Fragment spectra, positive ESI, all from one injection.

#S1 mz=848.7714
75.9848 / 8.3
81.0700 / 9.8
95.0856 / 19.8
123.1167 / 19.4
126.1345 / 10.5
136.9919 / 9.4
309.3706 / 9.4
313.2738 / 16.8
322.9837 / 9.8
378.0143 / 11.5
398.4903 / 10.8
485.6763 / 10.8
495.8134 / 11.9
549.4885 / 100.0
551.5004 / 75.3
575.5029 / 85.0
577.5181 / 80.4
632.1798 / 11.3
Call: [M+NH4]+ of TG 50:2, C53H98O6 (rule-based lipid annotation). Sum composition; the individual chains are not resolved.
Assigned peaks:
81.0700 C6H9+
95.0856 C7H11+
123.1167 C9H15+
313.2738 C19H37O3+
549.4885 C35H65O4+
575.5029 C37H67O4+
577.5181 C37H69O4+

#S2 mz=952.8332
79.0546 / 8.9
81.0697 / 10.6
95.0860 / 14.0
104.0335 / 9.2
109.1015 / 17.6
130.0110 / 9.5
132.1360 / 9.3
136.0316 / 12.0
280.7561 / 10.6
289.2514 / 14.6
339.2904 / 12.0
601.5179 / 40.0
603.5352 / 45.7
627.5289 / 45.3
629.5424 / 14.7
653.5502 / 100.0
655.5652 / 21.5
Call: [M+NH4]+ of TG 58:6, C61H106O6 (rule-based lipid annotation).
Assigned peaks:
79.0546 C6H7+
81.0697 C6H9+
95.0860 C7H11+
104.0335 C3H6NO3+
109.1015 C8H13+
339.2904 C21H39O3+
601.5179 C39H69O4+
603.5352 C39H71O4+
653.5502 C43H73O4+
655.5652 C43H75O4+

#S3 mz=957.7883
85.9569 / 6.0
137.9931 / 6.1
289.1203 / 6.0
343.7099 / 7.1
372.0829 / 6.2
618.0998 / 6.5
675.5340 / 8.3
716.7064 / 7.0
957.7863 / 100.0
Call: Best ion formula, uncertain: C61H106NaO6+.
Assigned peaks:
289.1203 C18H18NaO2+
957.7863 C61H106NaO6+ precursor

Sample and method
Organism: Homo sapiens
Instrument: Thermo Q Exactive Orbitrap
Study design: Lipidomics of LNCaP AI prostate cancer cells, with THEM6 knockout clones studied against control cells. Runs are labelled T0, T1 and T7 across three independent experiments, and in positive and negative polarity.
Material: LNCaP AI cells
Method: positive polarity, reversed-phase C18
Extract: butanol-methanol (1:1)
Strain: LNCaP AI
Sample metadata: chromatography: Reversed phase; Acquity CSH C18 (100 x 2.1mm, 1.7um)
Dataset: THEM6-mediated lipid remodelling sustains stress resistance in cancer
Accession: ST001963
